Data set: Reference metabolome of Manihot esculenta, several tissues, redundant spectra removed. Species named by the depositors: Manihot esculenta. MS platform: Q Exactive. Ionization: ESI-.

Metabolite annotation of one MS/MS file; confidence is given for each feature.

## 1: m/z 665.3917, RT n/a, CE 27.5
(665.3922 1.00) C36H57O11- precursor,
(503.3384 0.11) C30H47O6-,
(299.2317 0.01),
(179.1072 0.01) C11H15O2-,
(163.0779 0.01),
(150.0691 0.01) C9H10O2-•,
(119.0349 0.01) C4H7O4-,
(113.0246 0.02) C5H5O3-,
(101.0244 0.06) C4H5O3-,
(96.9600 0.02),
(89.0240 0.01) C3H5O3-,
(85.0295 0.05) C4H5O2-,
(83.0139 0.01) C4H3O2-,
(73.0295 0.02) C3H5O2-,
(71.0139 0.08) C3H3O2-,
(69.0378 0.01),
(59.0138 0.13) C2H3O2-,
(57.0346 0.02) C3H5O-
Interpretation: C36H57O11-; most likely C36H58O11 as [M-H]-. No structure assigned.

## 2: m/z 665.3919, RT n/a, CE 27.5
(665.3918 1.00) C36H57O11- precursor,
(113.0246 0.02) C5H5O3-,
(101.0245 0.06) C4H5O3-,
(89.0244 0.01) C3H5O3-,
(85.0296 0.03) C4H5O2-,
(83.0139 0.02) C4H3O2-,
(73.0294 0.02) C3H5O2-,
(71.0138 0.04) C3H3O2-,
(59.0139 0.05) C2H3O2-,
(55.0187 0.01) C3H3O-
Interpretation: C36H57O11-; most likely C36H58O11 as [M-H]-. No structure assigned.

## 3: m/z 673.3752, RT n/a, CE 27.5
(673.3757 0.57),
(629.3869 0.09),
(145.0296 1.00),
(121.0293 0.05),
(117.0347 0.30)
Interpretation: Not annotated.

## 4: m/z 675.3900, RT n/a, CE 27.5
(675.3910 0.92) C41H55O8- precursor,
(513.3582 0.15) C32H49O5-,
(178.0274 0.05),
(161.0244 1.00) C9H5O3-,
(137.0246 0.04) C7H5O3-,
(134.0372 0.07),
(133.0295 0.36) C8H5O2-,
(59.0138 0.05) C2H3O2-
Interpretation: C41H55O8-; most likely C41H56O8 as [M-H]-. No structure assigned. Class: Prenol lipids.

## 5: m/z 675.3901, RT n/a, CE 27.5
(675.3911 0.57) C41H55O8- precursor,
(145.0295 1.00) C9H5O2-,
(121.0295 0.05) C7H5O2-,
(117.0346 0.27) C8H5O-
Interpretation: C41H55O8-; most likely C41H56O8 as [M-H]-. No structure assigned.

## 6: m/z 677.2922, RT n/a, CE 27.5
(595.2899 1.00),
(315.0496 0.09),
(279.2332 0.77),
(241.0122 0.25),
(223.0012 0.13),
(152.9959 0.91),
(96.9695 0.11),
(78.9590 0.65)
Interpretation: No confident match or formula.

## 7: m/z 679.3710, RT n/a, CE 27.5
(643.3325 0.05),
(559.3290 0.19),
(531.3326 0.04),
(518.3196 0.04),
(517.3176 1.00) C30H45O7-,
(473.3281 0.07) C29H45O5-,
(119.0350 0.03),
(116.9285 0.04),
(113.0245 0.05) C5H5O3-,
(101.0245 0.09) C4H5O3-,
(89.0244 0.12) C3H5O3-,
(85.0295 0.05) C4H5O2-,
(71.0138 0.14) C3H3O2-,
(61.9883 0.03),
(59.0139 0.27) C2H3O2-
Interpretation: C36H55O12-; most likely C36H56O12 as [M-H]-. No structure assigned. Class: Prenol lipids.

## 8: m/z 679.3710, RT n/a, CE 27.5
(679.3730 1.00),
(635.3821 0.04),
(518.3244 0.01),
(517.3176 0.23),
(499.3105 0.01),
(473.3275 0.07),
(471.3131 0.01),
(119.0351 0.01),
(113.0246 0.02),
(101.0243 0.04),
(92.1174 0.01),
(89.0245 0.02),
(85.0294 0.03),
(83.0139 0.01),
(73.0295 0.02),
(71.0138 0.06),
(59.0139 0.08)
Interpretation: No confident match or formula.

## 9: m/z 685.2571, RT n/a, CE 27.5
(685.2573 0.37) C36H40F3N2O6S- precursor,
(523.2029 0.11) C30H30F3N2OS-,
(463.1816 0.04),
(433.1728 0.03),
(403.1610 0.16) C25H21F2N2O-,
(361.1504 0.07),
(241.1083 0.12),
(199.0977 0.54),
(181.0876 0.04),
(155.1078 1.00) C9H15O2-,
(137.0970 0.13) C9H13O-,
(113.0243 0.04),
(101.0244 0.07) C4H5O3-,
(96.9600 0.16) HO4S-,
(89.0244 0.05) C3H5O3-,
(71.0138 0.10) C3H3O2-,
(59.0139 0.07) C2H3O2-
Interpretation: Formula only (level 4): C36H41F3N2O6S, [M-H]-.

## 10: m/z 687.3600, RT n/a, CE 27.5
(687.3618 0.09) C34H55O14- precursor,
(627.3381 0.34) C32H51O12- (loss of C2H4O2),
(465.2880 0.11),
(161.0454 0.10) C6H9O5-,
(113.0246 0.09) C5H5O3-,
(101.0243 0.16) C4H5O3-,
(85.0294 0.09) C4H5O2-,
(73.0293 0.07) C3H5O2-,
(71.0137 0.17) C3H3O2-,
(61.9883 0.17),
(59.0139 1.00) C2H3O2-
Interpretation: Tentative composition C34H55O14-.

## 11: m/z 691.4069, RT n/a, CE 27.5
(691.4074 1.00) C38H59O11- precursor,
(686.2419 0.01),
(649.3932 0.02) C36H57O10- (loss of C2H2O),
(631.3860 0.12) C36H55O9- (loss of C2H4O2),
(487.3437 0.06) C30H47O5-,
(347.7038 0.01),
(302.2468 0.01),
(265.0869 0.01) C17H13O3-,
(152.0098 0.01),
(113.0242 0.02) C5H5O3-,
(101.0242 0.03) C4H5O3-,
(85.0294 0.02) C4H5O2-,
(71.0136 0.05) C3H3O2-,
(61.9880 0.01),
(59.0138 0.22) C2H3O2-,
(55.9885 0.01)
Interpretation: Composition C38H59O11-; not identified further.

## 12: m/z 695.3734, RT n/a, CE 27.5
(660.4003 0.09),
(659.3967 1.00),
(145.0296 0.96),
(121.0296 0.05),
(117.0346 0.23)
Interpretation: No confident match or formula.

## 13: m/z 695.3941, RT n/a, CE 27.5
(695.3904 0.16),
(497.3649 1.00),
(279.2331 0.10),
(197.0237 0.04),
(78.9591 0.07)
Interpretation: Unassigned.

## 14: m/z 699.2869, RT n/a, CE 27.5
(297.1344 1.00) C15H21O6-,
(253.1450 0.08) C14H21O4-,
(251.1280 0.06) C14H19O4-,
(177.0919 0.15) C11H13O2-,
(157.0505 0.29) C7H9O4-,
(153.0923 0.12) C9H13O2-,
(149.0970 0.05) C10H13O-,
(113.0608 0.41) C6H9O2-,
(111.0814 0.07) C7H11O-,
(109.0294 0.08) C6H5O2-,
(107.0501 0.06) C7H7O-,
(99.0451 0.07) C5H7O2-,
(95.0502 0.11) C6H7O-,
(89.0243 0.07) C3H5O3-,
(83.0501 0.08) C5H7O-,
(71.0137 0.05) C3H3O2-,
(59.0138 0.14) C2H3O2-,
(57.0345 0.17) C3H5O-
Interpretation: Tentative composition C33H47O16-.

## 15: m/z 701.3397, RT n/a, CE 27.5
(665.3910 0.26),
(641.3184 1.00) C32H49O13- (loss of C2H4O2),
(551.2881 0.05),
(479.2645 0.11) C26H39O8-,
(317.2131 0.09),
(315.1974 0.08),
(301.1826 0.04),
(161.0461 0.12) C6H9O5-,
(113.0245 0.16) C5H5O3-,
(101.0244 0.27) C4H5O3-,
(99.0087 0.06) C4H3O3-,
(89.0244 0.07) C3H5O3-,
(87.0087 0.10) C3H3O3-,
(85.0295 0.18) C4H5O2-,
(83.0139 0.05) C4H3O2-,
(73.0296 0.11) C3H5O2-,
(71.0138 0.38) C3H3O2-,
(59.0139 0.79) C2H3O2-
Interpretation: C34H53O15-; most likely C32H50O13 as [M+CH3COO]-. No structure assigned.
Candidates for C32H50O13 [M+CH3COO]-, with the chance of each: Steviolbioside, C=C1CC23CCC4C(C)(C(=O)O)CCCC4(C)C2CCC1(OC1OC(CO)C(O)C(O)C1OC1OC(CO)C(O)C(O)C1O)C3, p=0.17; something else, p=0.83

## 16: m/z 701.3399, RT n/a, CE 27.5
(665.3929 0.05),
(642.3212 0.04),
(641.3187 1.00) C32H49O13- (loss of C2H4O2),
(479.2654 0.11) C26H39O8-,
(317.2119 0.05) C20H29O3-,
(161.0456 0.09) C6H9O5-,
(119.0348 0.04),
(113.0245 0.16) C5H5O3-,
(101.0244 0.24) C4H5O3-,
(99.0089 0.04) C4H3O3-,
(95.0139 0.03),
(89.0244 0.12) C3H5O3-,
(87.0087 0.05) C3H3O3-,
(85.0296 0.15) C4H5O2-,
(83.0139 0.04) C4H3O2-,
(73.0295 0.10) C3H5O2-,
(71.0139 0.31) C3H3O2-,
(59.0140 0.60) C2H3O2-
Interpretation: Composition C34H53O15-; not identified further.

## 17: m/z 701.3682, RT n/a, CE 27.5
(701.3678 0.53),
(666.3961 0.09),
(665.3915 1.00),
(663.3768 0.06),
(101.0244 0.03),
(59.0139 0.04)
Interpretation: No annotation.

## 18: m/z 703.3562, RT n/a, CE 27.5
(703.3553 0.05) C34H55O15- precursor,
(665.3901 0.05),
(644.3378 0.04),
(643.3344 1.00) C32H51O13- (loss of C2H4O2),
(481.2830 0.08),
(161.0456 0.10) C6H9O5-,
(119.0348 0.04) C4H7O4-,
(113.0245 0.16) C5H5O3-,
(101.0244 0.32) C4H5O3-,
(99.0087 0.04) C4H3O3-,
(89.0244 0.10) C3H5O3-,
(87.0087 0.05) C3H3O3-,
(85.0295 0.19) C4H5O2-,
(83.0139 0.05) C4H3O2-,
(73.0295 0.11) C3H5O2-,
(71.0138 0.36) C3H3O2-,
(59.0139 0.47) C2H3O2-,
(55.0189 0.06) C3H3O-
Interpretation: Composition C34H55O15-; not identified further.

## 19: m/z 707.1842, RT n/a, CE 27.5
(191.0351 0.89) C10H7O4-,
(176.0115 1.00),
(172.0977 0.03),
(148.0167 0.11),
(130.0876 0.05),
(104.0267 0.07)
Interpretation: Composition C32H35O18-; not identified further.

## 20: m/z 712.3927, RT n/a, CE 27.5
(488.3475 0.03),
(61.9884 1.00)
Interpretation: Unknown.
